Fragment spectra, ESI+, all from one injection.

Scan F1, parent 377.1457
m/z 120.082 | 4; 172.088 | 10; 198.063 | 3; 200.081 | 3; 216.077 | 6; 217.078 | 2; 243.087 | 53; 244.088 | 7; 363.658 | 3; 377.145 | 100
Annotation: Riboflavin, Cc1cc2nc3c(=O)[nH]c(=O)nc-3n(CC(O)C(O)C(O)CO)c2cc1C; C17H20N4O6, [M+H]+. No standard was run. Likely class: Pteridines and derivatives. It comes off at 152 s.
Chance of each structure for C17H20N4O6 [M+H]+: Riboflavin, Cc1cc2nc3c(=O)[nH]c(=O)nc-3n(CC(O)C(O)C(O)CO)c2cc1C, p=90%; none of these, p=10%
Fragment ions: 172.088 C12H12O+•; 200.081 C11H10N3O+; 243.087 C12H11N4O2+ from *n1c2nc(=O)[nH]c(=O)c-2nc2cc(C)c(C)cc21; 377.145 C17H21N4O6+ precursor

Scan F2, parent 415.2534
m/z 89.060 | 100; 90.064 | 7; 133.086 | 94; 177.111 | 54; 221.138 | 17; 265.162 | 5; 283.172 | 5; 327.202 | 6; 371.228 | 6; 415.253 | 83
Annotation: [M+H]+, C18H38O10, OCCOCCOCCOCCOCCOCCOCCOCCOCCO, Nonaethylene glycol [level 2]. (Organooxygen compounds). It comes off at 156 s.
Fragment ions: 89.060 C4H9O2+ from *CCOCCO; 133.086 C6H13O3+ from *CCOCCOCCO; 177.111 C8H17O4+ from *CCOCCOCCOCCO; 221.138 C10H21O5+ from *CCOCCOCCOCCOCCO; 327.202 C14H31O8+ from *OCCOCCOCCOCCOCCOCCOCCO; 371.228 C16H35O9+ (loss of C2H4O); 415.253 C18H39O10+ precursor

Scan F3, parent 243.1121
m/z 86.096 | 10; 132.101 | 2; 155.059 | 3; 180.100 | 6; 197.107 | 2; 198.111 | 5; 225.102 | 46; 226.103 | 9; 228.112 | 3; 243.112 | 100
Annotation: Tentative composition C14H15N2O2+. It comes off at 145 s.
Fragment ions: 197.107 C13H13N2+ (loss of CH2O2); 225.102 C14H13N2O+ (loss of H2O); 243.112 C14H15N2O2+ precursor

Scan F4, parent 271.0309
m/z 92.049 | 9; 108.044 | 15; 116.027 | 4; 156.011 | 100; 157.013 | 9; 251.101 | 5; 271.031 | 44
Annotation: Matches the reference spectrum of sulfamethizole. Formula C9H10N4O2S2, ion [M+H]+, structure c1(N)ccc(S(=O)(=O)Nc2nnc(C)s2)cc1. Class: Benzenoids > Benzene and substituted derivatives. It comes off at 153 s.
Fragment ions: 92.049 C6H6N+ from *c1ccc(N)cc1; 108.044 C6H6NO+; 116.027 C3H6N3S+; 156.011 C6H6NO2S+ from *S(=O)(=O)c1ccc(N)cc1; 271.031 C9H11N4O2S2+ precursor

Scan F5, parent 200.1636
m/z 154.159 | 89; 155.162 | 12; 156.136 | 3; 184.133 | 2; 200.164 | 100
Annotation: C11H22NO2+; most likely C11H21NO2 as [M+H]+. No structure assigned. Likely class: Carboxylic acids and derivatives. It comes off at 170 s.
Fragment ions: 154.159 C10H20N+ (loss of CH2O2); 200.164 C11H22NO2+ precursor

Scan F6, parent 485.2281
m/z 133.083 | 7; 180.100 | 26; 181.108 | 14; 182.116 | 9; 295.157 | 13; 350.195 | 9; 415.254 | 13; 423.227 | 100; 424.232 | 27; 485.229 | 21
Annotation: No confident match or formula. It comes off at 157 s.

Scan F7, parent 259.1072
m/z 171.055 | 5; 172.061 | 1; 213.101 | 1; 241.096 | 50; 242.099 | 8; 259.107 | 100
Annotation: C14H15N2O3+; most likely C14H14N2O3 as [M+H]+. No structure assigned. It comes off at 122 s.
Chance of each structure for C14H14N2O3 [M+H]+: CC1CCc2ccc(N)c3c(=O)c(C(=O)O)cn1c23, p=9%; O=C(O)c1cccc2c(=O)n3c(nc12)CCCCC3 (in silico), p=7%; CC1CCc2cc(N)cc3c(=O)c(C(=O)O)cn1c23, p=4%; none of these, p=80%
Fragment ions: 171.055 C10H7N2O+ (loss of C4H8O2); 241.096 C14H13N2O2+ (loss of H2O); 259.107 C14H15N2O3+ precursor

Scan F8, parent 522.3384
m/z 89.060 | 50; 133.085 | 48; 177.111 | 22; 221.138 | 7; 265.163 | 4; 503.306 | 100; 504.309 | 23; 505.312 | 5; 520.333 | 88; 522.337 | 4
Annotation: No annotation. It comes off at 171 s.

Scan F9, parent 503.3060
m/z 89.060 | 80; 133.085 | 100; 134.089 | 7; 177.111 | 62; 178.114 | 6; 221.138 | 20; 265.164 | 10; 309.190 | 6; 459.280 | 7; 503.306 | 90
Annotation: Putatively undecaethylene glycol (C22H46O12, [M+H]+): OCCOCCOCCOCCOCCOCCOCCOCCOCCOCCOCCO. Compound class: Organic oxygen compounds / Organooxygen compounds. Co-elutes with F8, which gives this ion as a fragment: possibly formed in the source. It comes off at 169 s.
Fragment ions: 89.060 C4H9O2+ from *CCOCCO; 133.085 C6H13O3+ from *CCOCCOCCO; 177.111 C8H17O4+ from *CCOCCOCCOCCO; 221.138 C10H21O5+ from *CCOCCOCCOCCOCCO; 265.164 C12H25O6+ from *CCOCCOCCOCCOCCOCCO; 503.306 C22H47O12+ precursor

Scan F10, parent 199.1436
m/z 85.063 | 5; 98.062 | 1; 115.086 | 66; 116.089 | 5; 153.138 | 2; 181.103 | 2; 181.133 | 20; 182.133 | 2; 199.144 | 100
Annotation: C10H19N2O2+; most likely C10H18N2O2 as [M+H]+. No structure assigned. Likely class: Carboxylic acids and derivatives. It comes off at 136 s.
Chance of each structure for C10H18N2O2 [M+H]+: 3-methyl-N-(2-oxopiperidin-3-yl)butanamide, CC(C)CC(=O)NC1CCCNC1=O, p=17%; CCCCC(=O)NC1CCCNC1=O (in silico), p=6%; none of these, p=77%
Fragment ions: 115.086 C5H11N2O+ (loss of C5H8O); 181.133 C10H17N2O+ (loss of H2O); 199.144 C10H19N2O2+ precursor

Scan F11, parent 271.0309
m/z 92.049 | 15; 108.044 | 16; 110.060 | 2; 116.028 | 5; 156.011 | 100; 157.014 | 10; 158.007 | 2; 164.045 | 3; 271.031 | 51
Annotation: [M+H]+ of sulfamethizole (C9H10N4O2S2); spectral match. Cc1nnc(NS(=O)(=O)c2ccc(N)cc2)s1. Class: Benzenoids > Benzene and substituted derivatives. It comes off at 152 s.
Fragment ions: 92.049 C6H6N+ from *c1ccc(N)cc1; 108.044 C6H6NO+; 116.028 C3H6N3S+; 156.011 C6H6NO2S+ from *S(=O)(=O)c1ccc(N)cc1; 271.031 C9H11N4O2S2+ precursor

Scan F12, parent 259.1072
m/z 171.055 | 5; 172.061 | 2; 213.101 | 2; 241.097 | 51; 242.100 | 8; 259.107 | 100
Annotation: C14H15N2O3+; most likely C14H14N2O3 as [M+H]+. No structure assigned. It comes off at 123 s.
Chance of each structure for C14H14N2O3 [M+H]+: CC1CCc2ccc(N)c3c(=O)c(C(=O)O)cn1c23, p=9%; O=C(O)c1cccc2c(=O)n3c(nc12)CCCCC3 (in silico), p=7%; CC1CCc2cc(N)cc3c(=O)c(C(=O)O)cn1c23, p=4%; none of these, p=80%
Fragment ions: 171.055 C10H7N2O+ (loss of C4H8O2); 241.097 C14H13N2O2+ (loss of H2O); 259.107 C14H15N2O3+ precursor

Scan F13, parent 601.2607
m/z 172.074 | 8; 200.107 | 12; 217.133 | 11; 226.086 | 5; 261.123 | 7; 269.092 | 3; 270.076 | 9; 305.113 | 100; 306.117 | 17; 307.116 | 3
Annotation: No annotation. It comes off at 133 s.

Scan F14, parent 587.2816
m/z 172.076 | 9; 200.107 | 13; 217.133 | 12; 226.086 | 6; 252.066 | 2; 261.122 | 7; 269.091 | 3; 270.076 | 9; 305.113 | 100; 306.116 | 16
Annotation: Not annotated. It comes off at 131 s.

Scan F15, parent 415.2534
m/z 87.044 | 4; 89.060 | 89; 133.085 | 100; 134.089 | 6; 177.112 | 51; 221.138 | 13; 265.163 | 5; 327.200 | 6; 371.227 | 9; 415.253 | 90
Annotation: C18H38O10, seen as [M+H]+. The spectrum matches Nonaethylene glycol, OCCOCCOCCOCCOCCOCCOCCOCCOCCO (MSI level 2). Belongs to Organooxygen compounds. It comes off at 157 s.
Fragment ions: 87.044 C4H7O2+; 89.060 C4H9O2+ from *CCOCCO; 133.085 C6H13O3+ from *CCOCCOCCO; 177.112 C8H17O4+ from *CCOCCOCCOCCO; 221.138 C10H21O5+ from *CCOCCOCCOCCOCCO; 265.163 C12H25O6+ from *CCOCCOCCOCCOCCOCCO; 327.200 C14H31O8+ from *OCCOCCOCCOCCOCCOCCOCCO; 371.227 C16H35O9+ (loss of C2H4O); 415.253 C18H39O10+ precursor

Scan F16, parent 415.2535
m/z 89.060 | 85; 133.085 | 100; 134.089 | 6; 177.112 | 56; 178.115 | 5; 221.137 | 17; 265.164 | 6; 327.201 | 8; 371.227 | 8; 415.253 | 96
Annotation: Level 2: Nonaethylene glycol | C18H38O10 | [M+H]+ | OCCOCCOCCOCCOCCOCCOCCOCCOCCO. (Organic oxygen compounds > Organooxygen compounds). It comes off at 158 s.
Fragment ions: 89.060 C4H9O2+ from *CCOCCO; 133.085 C6H13O3+ from *CCOCCOCCO; 177.112 C8H17O4+ from *CCOCCOCCOCCO; 221.137 C10H21O5+ from *CCOCCOCCOCCOCCO; 265.164 C12H25O6+ from *CCOCCOCCOCCOCCOCCO; 327.201 C14H31O8+ from *OCCOCCOCCOCCOCCOCCOCCO; 371.227 C16H35O9+ (loss of C2H4O); 415.253 C18H39O10+ precursor

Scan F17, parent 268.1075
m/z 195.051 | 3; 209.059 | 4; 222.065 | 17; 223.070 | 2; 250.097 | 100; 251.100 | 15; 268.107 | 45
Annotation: C15H14N3O2+; most likely C15H13N3O2 as [M+H]+. No structure assigned. It comes off at 154 s.
Fragment ions: 222.065 C13H8N3O+ (loss of C2H6O); 250.097 C15H12N3O+ (loss of H2O); 268.107 C15H14N3O2+ precursor

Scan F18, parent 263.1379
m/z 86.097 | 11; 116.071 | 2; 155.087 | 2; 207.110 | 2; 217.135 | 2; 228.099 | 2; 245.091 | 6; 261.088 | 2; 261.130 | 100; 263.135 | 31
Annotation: No confident match or formula. It comes off at 113 s.

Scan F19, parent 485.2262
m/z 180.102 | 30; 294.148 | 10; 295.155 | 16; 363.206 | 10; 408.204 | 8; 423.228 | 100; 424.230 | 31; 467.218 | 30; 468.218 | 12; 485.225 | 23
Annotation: Unknown. It comes off at 161 s.

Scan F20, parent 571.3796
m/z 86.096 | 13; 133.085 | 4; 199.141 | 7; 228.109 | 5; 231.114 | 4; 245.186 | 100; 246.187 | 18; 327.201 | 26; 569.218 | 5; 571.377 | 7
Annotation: No annotation. It comes off at 144 s.

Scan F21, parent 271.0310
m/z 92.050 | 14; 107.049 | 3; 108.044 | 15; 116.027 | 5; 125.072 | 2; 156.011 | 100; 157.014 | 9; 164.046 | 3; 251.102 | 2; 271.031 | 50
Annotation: Putatively sulfamethizole (C9H10N4O2S2, [M+H]+): Cc1nnc(NS(=O)(=O)c2ccc(N)cc2)s1. Compound class: Benzenoids > Benzene and substituted derivatives. It comes off at 151 s.
Fragment ions: 92.050 C6H6N+ from *c1ccc(N)cc1; 108.044 C6H6NO+; 116.027 C3H6N3S+; 156.011 C6H6NO2S+ from *S(=O)(=O)c1ccc(N)cc1; 271.031 C9H11N4O2S2+ precursor

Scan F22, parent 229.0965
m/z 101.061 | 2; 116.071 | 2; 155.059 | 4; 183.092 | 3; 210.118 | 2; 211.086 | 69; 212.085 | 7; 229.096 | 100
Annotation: Composition C13H13N2O2+; not identified further. This ion alone may not settle the call. It comes off at 127 s.
Fragment ions: 211.086 C13H11N2O+ (loss of H2O); 229.096 C13H13N2O2+ precursor

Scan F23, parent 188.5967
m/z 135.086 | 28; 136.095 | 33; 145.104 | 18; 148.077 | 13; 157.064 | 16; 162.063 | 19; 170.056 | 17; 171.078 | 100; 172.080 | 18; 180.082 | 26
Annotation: Unknown. It comes off at 120 s.

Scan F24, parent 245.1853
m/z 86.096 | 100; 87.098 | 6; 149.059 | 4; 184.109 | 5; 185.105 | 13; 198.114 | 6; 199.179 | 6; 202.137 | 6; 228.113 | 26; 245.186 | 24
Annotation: C12H25N2O3+; most likely C12H24N2O3 as [M+H]+. No structure assigned. Likely class: Carboxylic acids and derivatives. It comes off at 142 s.
Chance of each structure for C12H24N2O3 [M+H]+: Leucylleucine, CC(C)CC(N)C(=O)NC(CC(C)C)C(=O)O, p=11%; H-Leu-Ile-OH, CCC(C)C(NC(=O)C(N)CC(C)C)C(=O)O, p=8%; H-Ile-Leu-OH, CCC(C)C(N)C(=O)NC(CC(C)C)C(=O)O, p=4%; Isoleucylisoleucine, CCC(C)C(N)C(=O)NC(C(=O)O)C(C)CC, p=3%; none of these, p=74%
Fragment ions: 86.096 C5H12N+; 199.179 C11H23N2O+ (loss of CH2O2); 245.186 C12H25N2O3+ precursor

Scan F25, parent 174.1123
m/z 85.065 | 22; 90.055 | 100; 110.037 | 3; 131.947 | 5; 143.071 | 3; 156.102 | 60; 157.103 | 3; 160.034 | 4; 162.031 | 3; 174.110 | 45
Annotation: C8H16NO3+; most likely C8H15NO3 as [M+H]+. No structure assigned. It comes off at 116 s.
Fragment ions: 85.065 C5H9O+ (loss of C3H7NO2); 90.055 C3H8NO2+ (loss of C5H8O); 156.102 C8H14NO2+ (loss of H2O); 174.110 C8H16NO3+ precursor

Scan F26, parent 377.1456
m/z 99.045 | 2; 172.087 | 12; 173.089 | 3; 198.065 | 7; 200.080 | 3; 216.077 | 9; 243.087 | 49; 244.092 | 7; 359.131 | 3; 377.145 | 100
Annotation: [M+H]+ of C17H20N4O6. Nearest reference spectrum Riboflavin, Cc1cc2nc3c(=O)[nH]c(=O)nc-3n(CC(O)C(O)C(O)CO)c2cc1C; the fit is partial, so an isomer is as likely. Belongs to Organoheterocyclic compounds / Pteridines and derivatives. It comes off at 150 s.
Fragment ions: 172.087 C10H10N3+; 198.065 C11H8N3O+; 216.077 C11H10N3O2+; 243.087 C12H11N4O2+; 377.145 C17H21N4O6+ precursor

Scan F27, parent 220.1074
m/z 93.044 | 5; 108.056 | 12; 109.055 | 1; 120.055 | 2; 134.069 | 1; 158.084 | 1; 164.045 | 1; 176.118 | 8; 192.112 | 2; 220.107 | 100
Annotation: Best formula C11H13N3O2 as [M+H]+; not identified further. It comes off at 173 s.
Fragment ions: 93.044 C5H5N2+; 108.056 C5H6N3+; 120.055 C6H6N3+; 158.084 C10H10N2+•; 164.045 C7H6N3O2+ (loss of C4H8); 176.118 C10H14N3+ (loss of CO2); 192.112 C10H14N3O+ (loss of CO); 220.107 C11H14N3O2+ precursor

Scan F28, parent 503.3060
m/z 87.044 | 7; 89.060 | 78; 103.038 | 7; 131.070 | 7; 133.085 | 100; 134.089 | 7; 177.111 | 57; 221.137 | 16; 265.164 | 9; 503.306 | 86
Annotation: [M+H]+ of undecaethylene glycol (C22H46O12); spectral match. OCCOCCOCCOCCOCCOCCOCCOCCOCCOCCOCCO. (Organooxygen compounds). It comes off at 168 s.
Fragment ions: 87.044 C4H7O2+; 89.060 C4H9O2+ from *CCOCCO; 131.070 C6H11O3+; 133.085 C6H13O3+ from *CCOCCOCCO; 177.111 C8H17O4+ from *CCOCCOCCOCCO; 221.137 C10H21O5+ from *CCOCCOCCOCCOCCO; 265.164 C12H25O6+ from *CCOCCOCCOCCOCCOCCO; 503.306 C22H47O12+ precursor

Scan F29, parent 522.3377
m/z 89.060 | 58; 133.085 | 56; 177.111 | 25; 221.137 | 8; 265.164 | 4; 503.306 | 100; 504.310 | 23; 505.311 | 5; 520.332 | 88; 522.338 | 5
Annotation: No annotation. It comes off at 169 s.

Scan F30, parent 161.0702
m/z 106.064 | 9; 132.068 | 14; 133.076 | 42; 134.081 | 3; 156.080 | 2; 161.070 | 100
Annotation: C9H9N2O+; most likely C9H8N2O as [M+H]+. No structure assigned. It comes off at 172 s.
Chance of each structure for C9H8N2O [M+H]+: N-(1H-indol-3-yl)formamide, O=CNc1c[nH]c2ccccc12, p=20%; 4-(1,3-oxazol-5-yl)aniline, Nc1ccc(-c2cnco2)cc1, p=4%; none of these, p=76%
Fragment ions: 106.064 C7H8N+ (loss of C2HNO); 132.068 C8H8N2+•; 133.076 C8H9N2+ (loss of CO); 161.070 C9H9N2O+ precursor

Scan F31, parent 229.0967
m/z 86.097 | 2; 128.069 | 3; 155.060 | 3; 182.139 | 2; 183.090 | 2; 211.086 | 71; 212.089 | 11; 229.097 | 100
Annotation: Composition C13H13N2O2+; not identified further. This ion alone may not settle the call. It comes off at 129 s.
Fragment ions: 211.086 C13H11N2O+ (loss of H2O); 229.097 C13H13N2O2+ precursor

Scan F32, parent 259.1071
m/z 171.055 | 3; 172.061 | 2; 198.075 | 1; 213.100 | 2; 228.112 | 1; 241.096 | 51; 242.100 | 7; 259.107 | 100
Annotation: C14H15N2O3+; most likely C14H14N2O3 as [M+H]+. No structure assigned. It comes off at 121 s.
Chance of each structure for C14H14N2O3 [M+H]+: CC1CCc2ccc(N)c3c(=O)c(C(=O)O)cn1c23, p=9%; O=C(O)c1cccc2c(=O)n3c(nc12)CCCCC3 (in silico), p=7%; CC1CCc2cc(N)cc3c(=O)c(C(=O)O)cn1c23, p=4%; none of these, p=80%
Fragment ions: 171.055 C10H7N2O+ (loss of C4H8O2); 241.096 C14H13N2O2+ (loss of H2O); 259.107 C14H15N2O3+ precursor

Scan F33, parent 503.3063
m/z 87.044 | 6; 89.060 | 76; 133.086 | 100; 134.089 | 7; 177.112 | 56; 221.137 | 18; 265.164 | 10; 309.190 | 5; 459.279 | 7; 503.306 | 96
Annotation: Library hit: undecaethylene glycol; C22H46O12; [M+H]+; OCCOCCOCCOCCOCCOCCOCCOCCOCCOCCOCCO. Compound class: Organooxygen compounds. Possibly an in-source product of F29. It comes off at 171 s.
Fragment ions: 87.044 C4H7O2+; 89.060 C4H9O2+ from *CCOCCO; 133.086 C6H13O3+ from *CCOCCOCCO; 177.112 C8H17O4+ from *CCOCCOCCOCCO; 221.137 C10H21O5+ from *CCOCCOCCOCCOCCO; 265.164 C12H25O6+ from *CCOCCOCCOCCOCCOCCO; 503.306 C22H47O12+ precursor

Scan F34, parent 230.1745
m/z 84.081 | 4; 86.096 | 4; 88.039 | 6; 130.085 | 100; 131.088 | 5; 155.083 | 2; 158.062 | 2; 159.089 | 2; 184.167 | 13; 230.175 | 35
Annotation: C12H24NO3+; most likely C12H23NO3 as [M+H]+. No structure assigned. Likely class: Carboxylic acids and derivatives. It comes off at 155 s.
Fragment ions: 88.039 C3H6NO2+; 130.085 C6H12NO2+; 230.175 C12H24NO3+ precursor

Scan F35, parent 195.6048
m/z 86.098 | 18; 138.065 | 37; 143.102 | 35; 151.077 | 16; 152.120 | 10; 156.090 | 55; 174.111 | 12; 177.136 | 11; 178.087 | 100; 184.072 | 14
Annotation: No annotation. It comes off at 135 s.

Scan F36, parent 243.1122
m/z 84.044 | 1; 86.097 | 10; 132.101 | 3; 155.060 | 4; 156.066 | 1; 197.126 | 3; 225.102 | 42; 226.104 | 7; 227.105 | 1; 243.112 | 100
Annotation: Tentative composition C14H15N2O2+. It comes off at 147 s.
Fragment ions: 155.060 C10H7N2+ (loss of C4H8O2); 225.102 C14H13N2O+ (loss of H2O); 243.112 C14H15N2O2+ precursor

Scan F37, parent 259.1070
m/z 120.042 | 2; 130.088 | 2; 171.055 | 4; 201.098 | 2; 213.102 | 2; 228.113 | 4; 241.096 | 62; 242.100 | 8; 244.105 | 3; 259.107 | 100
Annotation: C14H15N2O3+; most likely C14H14N2O3 as [M+H]+. No structure assigned. It comes off at 120 s.
Chance of each structure for C14H14N2O3 [M+H]+: CC1CCc2ccc(N)c3c(=O)c(C(=O)O)cn1c23, p=9%; O=C(O)c1cccc2c(=O)n3c(nc12)CCCCC3 (in silico), p=7%; CC1CCc2cc(N)cc3c(=O)c(C(=O)O)cn1c23, p=4%; none of these, p=80%
Fragment ions: 171.055 C10H7N2O+ (loss of C4H8O2); 241.096 C14H13N2O2+ (loss of H2O); 259.107 C14H15N2O3+ precursor

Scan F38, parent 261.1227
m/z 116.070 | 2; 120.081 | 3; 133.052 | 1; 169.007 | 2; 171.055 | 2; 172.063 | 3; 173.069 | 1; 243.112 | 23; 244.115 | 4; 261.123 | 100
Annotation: C14H17N2O3+; most likely C14H16N2O3 as [M+H]+. No structure assigned. It comes off at 147 s.
Chance of each structure for C14H16N2O3 [M+H]+: cyclo(tyrosyl-prolyl), O=C1NC(Cc2ccc(O)cc2)C(=O)N2CCCC12, p=7%; cyclo(Phe-4-Hyp), O=C1C(Cc2ccccc2)N=C(O)C2CC(O)CN12, p=4%; none of these, p=89%
Fragment ions: 116.070 C5H10NO2+; 120.081 C8H10N+; 171.055 C10H7N2O+ (loss of C4H10O2); 172.063 C10H8N2O+•; 243.112 C14H15N2O2+ (loss of H2O); 261.123 C14H17N2O3+ precursor

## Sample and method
Organism: Homo sapiens
Instrument: maXis
Study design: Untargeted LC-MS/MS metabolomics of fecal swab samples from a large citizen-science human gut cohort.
Clinical group: unhealthy (not otherwise specified)
Extract: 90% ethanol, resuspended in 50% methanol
Material: feces
Title: AmericanGut3K dataset
